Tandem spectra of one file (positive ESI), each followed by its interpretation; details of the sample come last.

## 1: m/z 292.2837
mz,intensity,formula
57.0697,395,C4H9+
59.0490,76,C3H7O+
69.0696,34,
71.0853,366,C5H11+
73.0282,36,
84.9595,32,
85.1009,289,C6H13+
89.0594,999,
90.0628,74,
90.9764,117,
99.1165,37,
101.0594,512,C5H9O2+
107.0699,604,C4H11O3+
123.0239,35,
133.0856,69,
151.0961,102,
247.0838,27,
275.1610,30,
Assignment: Ion C16H38NO3+, likely [M+NH4]+ of C16H34O3; structure open. Likely class: Organooxygen compounds. Estimated probability 0.98. It comes off at 6.6 min.
Ranked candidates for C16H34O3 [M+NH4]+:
  2-(2-dodecoxyethoxy)ethanol, CCCCCCCCCCCCOCCOCCO: 0.10
  not listed: 0.90

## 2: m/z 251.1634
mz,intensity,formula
57.0333,86,C3H5O+
59.0490,999,C3H7O+
73.0282,165,C3H5O2+
73.0646,253,C4H9O+
81.0697,47,C6H9+
87.0438,37,
99.0802,36,
101.0594,70,C5H9O2+
117.0907,130,C6H13O2+
123.0800,50,C8H11O+
131.1063,82,C7H15O2+
147.1166,43,C11H15+
191.1421,40,C13H19O+ (loss of C2H4O2)
195.1141,36,
205.1580,39,
223.0129,47,
233.1529,99,C15H21O2+ (loss of H2O)
251.1630,145,C15H23O3+ (precursor)
Assignment: Ion formula C15H23O3+; adduct and structure open. Estimated probability 1.00. It comes off at 6.6 min.

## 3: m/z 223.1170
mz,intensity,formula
57.0698,47,C4H9+
59.0490,190,C3H7O+
73.0282,999,C3H5O2+
73.0646,394,C4H9O+
87.0438,43,C4H7O2+
89.0594,633,C4H9O2+
90.9764,52,
121.1008,48,
131.1062,70,C7H15O2+ (loss of C2H4O4)
133.0854,180,C6H13O3+ (loss of C3H6O3)
147.9814,58,
149.0228,58,
182.9017,68,
195.1223,80,C8H19O5+ (loss of CO)
200.9723,147,
205.1215,53,
207.0314,87,
218.9830,375,
Assignment: Ion C9H19O6+, likely [M+H]+ of C9H18O6; structure open. Estimated probability 0.96. It comes off at 6.6 min.
Ranked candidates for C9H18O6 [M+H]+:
  2-[2-[2-(2-hydroxyethoxy)ethoxy]ethoxy]ethyl formate, O=COCCOCCOCCOCCO: 0.50
  not listed: 0.50

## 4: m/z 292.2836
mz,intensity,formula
57.0697,403,C4H9+
58.0731,23,
59.0490,100,C3H7O+
69.0697,55,C5H9+
71.0853,365,C5H11+
73.0282,29,
85.1009,306,C6H13+
89.0594,999,
90.0629,51,
90.9763,109,
99.1165,40,C7H15+
101.0594,482,C5H9O2+
107.0699,633,C4H11O3+
123.0238,34,
133.0857,75,
151.0961,96,
247.0845,26,
264.1200,29,
Assignment: Ion C16H38NO3+, likely [M+NH4]+ of C16H34O3; structure open. Likely class: Organooxygen compounds. Estimated probability 0.98. It comes off at 6.6 min.
Ranked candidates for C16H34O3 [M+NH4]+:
  2-(2-dodecoxyethoxy)ethanol, CCCCCCCCCCCCOCCOCCO: 0.10
  not listed: 0.90

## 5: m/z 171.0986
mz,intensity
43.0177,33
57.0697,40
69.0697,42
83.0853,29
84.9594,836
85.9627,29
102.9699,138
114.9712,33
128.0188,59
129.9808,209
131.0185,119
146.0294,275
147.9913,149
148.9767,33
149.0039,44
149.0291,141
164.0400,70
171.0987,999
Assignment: Not annotated. It comes off at 6.6 min.

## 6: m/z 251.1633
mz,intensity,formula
57.0333,75,C3H5O+
59.0490,999,C3H7O+
73.0282,170,C3H5O2+
73.0646,282,C4H9O+
81.0696,49,C6H9+
90.9764,37,
101.0593,88,C5H9O2+
107.0851,40,C8H11+
117.0906,127,C6H13O2+
123.0800,63,C8H11O+
131.1062,91,C7H15O2+
191.1428,39,
195.1134,37,
215.1424,50,C15H19O+ (loss of 2 H2O)
223.0139,41,
233.1529,102,C15H21O2+ (loss of H2O)
241.0229,37,
251.1629,142,C15H23O3+ (precursor)
Assignment: Ion formula C15H23O3+; adduct and structure open. Estimated probability 1.00. It comes off at 6.6 min.

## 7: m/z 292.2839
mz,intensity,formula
57.0697,410,C4H9+
59.0490,120,C3H7O+
69.0697,51,C5H9+
71.0853,364,C5H11+
73.0281,34,
85.1009,315,C6H13+
86.1041,41,
87.0436,30,
89.0594,999,
90.0628,63,
90.9763,101,
99.1164,51,C7H15+
101.0593,528,C5H9O2+
107.0699,629,C4H11O3+
123.0238,31,
133.0853,80,
151.0961,91,
247.0843,32,
Assignment: Ion C16H38NO3+, likely [M+NH4]+ of C16H34O3; structure open. Likely class: Organooxygen compounds. Estimated probability 0.98. It comes off at 6.6 min.
Ranked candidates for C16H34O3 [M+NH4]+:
  2-(2-dodecoxyethoxy)ethanol, CCCCCCCCCCCCOCCOCCO: 0.10
  not listed: 0.90

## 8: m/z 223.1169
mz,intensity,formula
57.0697,79,C4H9+
59.0490,179,C3H7O+
73.0282,999,C3H5O2+
73.0645,511,C4H9O+
87.0436,60,C4H7O2+
89.0594,679,C4H9O2+
90.9763,57,
131.1062,101,C7H15O2+ (loss of C2H4O4)
133.0855,205,C6H13O3+ (loss of C3H6O3)
147.9813,74,
149.0226,77,
163.1114,51,
182.9017,75,
195.1222,67,C8H19O5+ (loss of CO)
200.9723,126,
205.1218,69,
207.0308,90,
218.9829,389,
Assignment: Ion C9H19O6+, likely [M+H]+ of C9H18O6; structure open. Estimated probability 0.97. It comes off at 6.6 min.
Ranked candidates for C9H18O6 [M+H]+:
  2-[2-[2-(2-hydroxyethoxy)ethoxy]ethoxy]ethyl formate, O=COCCOCCOCCOCCO: 0.50
  not listed: 0.50

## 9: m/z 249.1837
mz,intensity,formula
57.0333,94,C3H5O+
57.0697,63,C4H9+
59.0490,999,C3H7O+
69.0697,65,C5H9+
73.0282,241,C3H5O2+
81.0696,81,C6H9+
95.0850,50,C7H11+
101.0593,80,C5H9O2+
115.0747,53,C6H11O2+
117.0906,132,C6H13O2+
123.0798,60,C8H11O+
161.0956,78,C11H13O+ (loss of C5H12O)
191.1421,49,C13H19O+ (loss of C3H6O)
193.1216,54,C12H17O2+ (loss of C4H8)
215.1420,51,C15H19O+ (loss of CH6O)
223.0135,62,
233.1529,117,C15H21O2+ (loss of CH4)
249.1823,107,C16H25O2+ (precursor)
Assignment: Ion formula C16H25O2+; adduct and structure open. Estimated probability 0.97. It comes off at 6.6 min.

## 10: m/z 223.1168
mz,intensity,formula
57.0697,58,C4H9+
59.0490,193,C3H7O+
73.0282,999,C3H5O2+
73.0646,442,C4H9O+
89.0594,618,C4H9O2+
90.9762,51,
107.0851,43,C8H11+
131.1063,92,C7H15O2+ (loss of C2H4O4)
133.0855,213,C6H13O3+ (loss of C3H6O3)
147.9813,65,
149.0229,69,
163.1114,48,
182.9018,64,
195.1224,76,C8H19O5+ (loss of CO)
200.9723,137,
205.1219,61,
207.0312,75,
218.9830,385,
Assignment: Ion C9H19O6+, likely [M+H]+ of C9H18O6; structure open. Estimated probability 0.97. It comes off at 6.6 min.
Ranked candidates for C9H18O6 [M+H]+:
  2-[2-[2-(2-hydroxyethoxy)ethoxy]ethoxy]ethyl formate, O=COCCOCCOCCOCCO: 0.50
  not listed: 0.50

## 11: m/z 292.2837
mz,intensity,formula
57.0697,408,C4H9+
58.0730,24,
59.0490,96,C3H7O+
69.0697,39,
71.0853,345,C5H11+
72.0887,25,
73.0281,24,
84.9595,31,
85.1009,276,C6H13+
89.0594,999,
90.0627,51,
90.9764,77,
99.1165,37,
101.0593,418,C5H9O2+
107.0699,581,C4H11O3+
123.0238,27,
133.0855,70,
151.0959,81,
Assignment: Ion C16H38NO3+, likely [M+NH4]+ of C16H34O3; structure open. Likely class: Organooxygen compounds. Estimated probability 0.98. It comes off at 6.6 min.
Ranked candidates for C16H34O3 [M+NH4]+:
  2-(2-dodecoxyethoxy)ethanol, CCCCCCCCCCCCOCCOCCO: 0.10
  not listed: 0.90

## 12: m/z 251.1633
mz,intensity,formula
57.0333,89,C3H5O+
59.0490,999,C3H7O+
71.0490,39,
73.0282,193,C3H5O2+
73.0646,283,C4H9O+
81.0697,41,C6H9+
90.9762,39,
101.0593,95,C5H9O2+
117.0906,115,C6H13O2+
123.0799,45,C8H11O+
131.1061,91,C7H15O2+
173.1320,45,C13H17+ (loss of C2H6O3)
191.1424,43,C13H19O+ (loss of C2H4O2)
195.1136,43,
215.1422,41,C15H19O+ (loss of 2 H2O)
223.0133,40,
233.1531,112,C15H21O2+ (loss of H2O)
251.1629,120,C15H23O3+ (precursor)
Assignment: Ion formula C15H23O3+; adduct and structure open. Estimated probability 1.00. It comes off at 6.6 min.

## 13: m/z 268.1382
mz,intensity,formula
57.0697,60,C4H9+
59.0490,80,C3H7O+
69.0697,96,C5H9+
71.0489,75,C4H7O+
73.0282,999,C3H5O2+
81.0696,57,C6H9+
89.0594,347,C4H9O2+
98.9838,193,
125.0957,66,C8H13O+
127.0750,61,C7H11O2+
133.0855,178,C6H13O3+
195.1221,228,C8H19O5+ (loss of C2H3NO2)
200.9726,68,
218.9829,446,
221.9812,85,
233.1533,71,
245.9940,70,
250.1770,62,
Assignment: Ion C10H22NO7+, likely [M+NH4]+ of C10H18O7; structure open. Estimated probability 0.90. It comes off at 6.6 min.

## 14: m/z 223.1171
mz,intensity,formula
57.0697,67,C4H9+
59.0490,210,C3H7O+
73.0282,999,C3H5O2+
73.0646,477,C4H9O+
87.0437,57,C4H7O2+
89.0594,612,C4H9O2+
90.9763,57,
131.1062,96,C7H15O2+ (loss of C2H4O4)
133.0856,208,C6H13O3+ (loss of C3H6O3)
147.9814,65,
149.0229,61,
163.1114,53,
182.9016,63,
195.1224,78,C8H19O5+ (loss of CO)
200.9721,134,
205.1219,61,
207.0315,82,
218.9831,382,
Assignment: Ion C9H19O6+, likely [M+H]+ of C9H18O6; structure open. Estimated probability 0.97. It comes off at 6.6 min.
Ranked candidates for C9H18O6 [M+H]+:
  2-[2-[2-(2-hydroxyethoxy)ethoxy]ethoxy]ethyl formate, O=COCCOCCOCCOCCO: 0.50
  not listed: 0.50

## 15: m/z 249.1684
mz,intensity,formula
57.0334,96,C3H5O+
57.0697,62,C4H9+
59.0490,999,C3H7O+
69.0696,59,C5H9+
71.0489,67,C4H7O+
73.0282,206,C3H5O2+
81.0696,81,C6H9+
90.9764,57,
101.0594,103,C5H9O2+
115.0751,55,C6H11O2+
117.0907,100,C6H13O2+
123.0799,61,C8H11O+
161.0957,103,C11H13O+ (loss of CH12O4)
191.1422,82,
205.1582,59,
215.1424,53,
223.0132,66,
233.1527,123,
Assignment: Ion formula C12H25O5+; adduct and structure open. Estimated probability 0.97. It comes off at 6.7 min.

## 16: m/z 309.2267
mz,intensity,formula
57.0333,72,C3H5O+
57.0697,208,C4H9+
59.0490,999,C3H7O+
71.0853,216,C5H11+
73.0282,142,C3H5O2+
85.1009,230,C6H13+
87.0438,104,C4H7O2+
89.0594,811,C4H9O2+
90.9764,65,
101.0594,226,C5H9O2+
107.0700,52,C4H11O3+
117.0906,157,C6H13O2+
133.0855,220,C6H13O3+
151.0961,497,C6H15O4+
242.1745,120,
268.9207,57,
286.9323,105,
291.2522,52,
Assignment: Ion C15H33O6+, likely [M+H]+ of C15H32O6; structure open. Likely class: Organooxygen compounds. Estimated probability 0.98. It comes off at 6.7 min.

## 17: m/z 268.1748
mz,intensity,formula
57.0697,66,C4H9+
69.0697,85,C5H9+
71.0490,51,C4H7O+
73.0282,999,C3H5O2+
89.0594,340,C4H9O2+
98.9839,171,
107.0852,55,C8H11+
125.0957,60,C8H13O+
127.0751,56,C7H11O2+
133.0854,157,C6H13O3+
191.1423,101,
195.1222,189,C8H19O5+ (loss of C3H7NO)
200.9724,100,
218.9830,503,
220.9806,56,
221.9813,73,
244.9558,72,
245.9946,77,
Assignment: Ion C11H26NO6+, likely [M+NH4]+ of C11H22O6; structure open. Estimated probability 0.90. It comes off at 6.7 min.

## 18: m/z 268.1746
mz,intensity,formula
57.0697,62,C4H9+
59.0490,72,C3H7O+
69.0697,66,C5H9+
73.0282,999,C3H5O2+
89.0594,358,C4H9O2+
95.0852,58,C7H11+
98.9838,167,
133.0855,177,C6H13O3+
133.1006,62,C10H13+
191.1426,82,
195.1223,210,C8H19O5+ (loss of C3H7NO)
200.9725,127,
218.9831,528,
220.9802,75,
221.9812,85,
233.1530,59,
244.1387,63,
245.9940,70,
Assignment: Ion C11H26NO6+, likely [M+NH4]+ of C11H22O6; structure open. Estimated probability 0.91. It comes off at 6.7 min.

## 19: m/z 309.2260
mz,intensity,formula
57.0333,67,C3H5O+
57.0697,188,C4H9+
59.0489,999,C3H7O+
71.0853,217,C5H11+
73.0281,146,C3H5O2+
85.1009,223,C6H13+
87.0436,69,C4H7O2+
89.0594,769,C4H9O2+
101.0593,196,C5H9O2+
107.0700,54,C4H11O3+
117.0905,137,C6H13O2+
133.0855,236,C6H13O3+
151.0960,449,C6H15O4+
242.1746,81,
258.9626,59,
268.9204,52,
281.0535,50,
286.9320,117,
Assignment: Ion C15H33O6+, likely [M+H]+ of C15H32O6; structure open. Likely class: Organooxygen compounds. Estimated probability 0.98. It comes off at 6.7 min.

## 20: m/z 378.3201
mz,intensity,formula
57.0697,265,C4H9+
59.0490,61,C3H7O+
71.0853,239,C5H11+
81.0696,39,
83.0853,34,
85.1009,208,C6H13+
89.0594,999,
90.9763,53,
99.1166,43,C7H15+
101.0594,53,C5H9O2+
107.0699,65,C4H11O3+
133.0855,503,
151.0961,90,C6H15O4+
177.1117,100,
195.1221,408,C8H19O5+
196.1254,37,
335.2784,156,C18H39O5+ (loss of C2H5N)
363.3095,43,
Assignment: Ion formula C20H44NO5+; adduct and structure open. Likely class: Organooxygen compounds. Estimated probability 0.99. It comes off at 6.8 min.

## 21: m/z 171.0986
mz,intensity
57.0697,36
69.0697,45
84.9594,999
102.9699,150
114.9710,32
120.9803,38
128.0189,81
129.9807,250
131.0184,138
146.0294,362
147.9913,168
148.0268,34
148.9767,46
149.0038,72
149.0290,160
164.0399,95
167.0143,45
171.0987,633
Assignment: Unknown. It comes off at 6.8 min.

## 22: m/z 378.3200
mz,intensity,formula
57.0697,275,C4H9+
59.0489,111,C3H7O+
69.0698,30,
71.0853,262,C5H11+
73.0645,38,
85.1008,237,C6H13+
87.0437,48,C4H7O2+
89.0593,999,
90.9764,62,
99.1165,29,
101.0593,95,C5H9O2+
107.0699,114,C4H11O3+
133.0855,507,
151.0960,90,C6H15O4+
177.1116,126,
195.1221,441,C8H19O5+
335.2781,165,C18H39O5+ (loss of C2H5N)
363.3087,36,
Assignment: Ion formula C20H44NO5+; adduct and structure open. Likely class: Organooxygen compounds. Estimated probability 0.99. It comes off at 6.8 min.

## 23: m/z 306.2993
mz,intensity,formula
57.0697,999,C4H9+
59.0490,267,C3H7O+
71.0853,833,C5H11+
84.9594,172,
85.1009,569,C6H13+
87.0437,769,C4H7O2+
89.0593,698,
90.9763,691,
107.0700,603,C4H11O3+
107.9663,413,
151.0962,180,
208.0019,189,
227.1998,357,
232.9637,177,
233.0690,288,
260.9243,182,
261.0778,322,
282.9052,209,
Assignment: Ion C17H40NO3+, likely [M+NH4]+ of C17H36O3; structure open. Estimated probability 0.91. It comes off at 6.8 min.

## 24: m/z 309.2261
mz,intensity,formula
57.0332,77,C3H5O+
57.0697,131,C4H9+
59.0489,999,C3H7O+
71.0852,141,C5H11+
73.0281,167,C3H5O2+
85.1009,145,C6H13+
87.0437,77,C4H7O2+
89.0593,492,C4H9O2+
90.9763,37,
101.0593,234,C5H9O2+
117.0906,147,C6H13O2+
133.0855,152,C6H13O3+
151.0960,276,C6H15O4+
242.1743,71,
258.9624,39,
268.9198,58,
281.0533,47,
286.9313,128,
Assignment: Ion C15H33O6+, likely [M+H]+ of C15H32O6; structure open. Likely class: Organooxygen compounds. Estimated probability 0.98. It comes off at 6.8 min.

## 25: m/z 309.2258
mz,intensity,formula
57.0333,62,C3H5O+
57.0697,140,C4H9+
59.0490,999,C3H7O+
71.0853,136,C5H11+
73.0281,147,C3H5O2+
85.1009,127,C6H13+
87.0438,77,C4H7O2+
89.0594,472,C4H9O2+
90.9763,54,
101.0593,244,C5H9O2+
117.0906,141,C6H13O2+
133.0856,129,C6H13O3+
151.0961,282,C6H15O4+
242.1748,83,
268.9215,67,
281.0539,38,
286.9313,121,
299.0636,30,
Assignment: Ion C15H33O6+, likely [M+H]+ of C15H32O6; structure open. Likely class: Organooxygen compounds. Estimated probability 0.98. It comes off at 6.9 min.

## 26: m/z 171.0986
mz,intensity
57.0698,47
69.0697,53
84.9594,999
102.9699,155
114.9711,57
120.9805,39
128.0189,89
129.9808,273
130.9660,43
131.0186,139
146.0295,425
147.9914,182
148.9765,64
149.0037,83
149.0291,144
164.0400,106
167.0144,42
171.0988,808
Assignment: Unassigned. It comes off at 6.9 min.

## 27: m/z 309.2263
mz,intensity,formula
57.0333,72,C3H5O+
57.0697,109,C4H9+
59.0490,999,C3H7O+
71.0853,139,C5H11+
73.0282,126,C3H5O2+
84.9595,36,
85.1008,101,C6H13+
87.0438,101,C4H7O2+
89.0594,418,C4H9O2+
90.9763,54,
101.0594,240,C5H9O2+
117.0906,136,C6H13O2+
133.0857,102,C6H13O3+
151.0960,238,C6H15O4+
242.1745,73,
268.9213,66,
281.0529,47,
286.9313,114,
Assignment: Ion C15H33O6+, likely [M+H]+ of C15H32O6; structure open. Likely class: Organooxygen compounds. Estimated probability 0.98. It comes off at 6.9 min.

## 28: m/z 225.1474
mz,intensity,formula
57.0697,117,C4H9+
59.0490,219,C3H7O+
71.0489,78,C4H7O+
73.0281,112,C3H5O2+
73.0646,999,C4H9O+
90.9763,119,
99.0435,71,C5H7O2+
99.0802,74,C6H11O+
127.0749,73,C7H11O2+ (loss of C6H10O)
131.1062,180,C7H15O2+ (loss of C6H6O)
137.0958,100,C9H13O+ (loss of C4H8O2)
158.0805,146,
202.0921,85,
207.1010,80,
207.1373,276,C13H19O2+ (loss of H2O)
219.9840,158,
220.9807,135,
225.1473,101,C13H21O3+ (precursor)
Assignment: Ion formula C13H21O3+; adduct and structure open. Estimated probability 1.00. It comes off at 6.9 min.

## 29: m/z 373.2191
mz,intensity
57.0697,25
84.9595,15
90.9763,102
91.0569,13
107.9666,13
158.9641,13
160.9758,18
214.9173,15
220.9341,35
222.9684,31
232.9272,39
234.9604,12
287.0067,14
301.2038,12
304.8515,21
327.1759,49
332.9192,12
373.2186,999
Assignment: No confident match or formula. It comes off at 6.9 min.

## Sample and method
Sample origin: Archangium primigenium
Acquired on: Orbitrap Fusion
Sample: method: Orbitrap Fusion
Data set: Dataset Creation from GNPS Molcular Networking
Tags: Archangium
Repository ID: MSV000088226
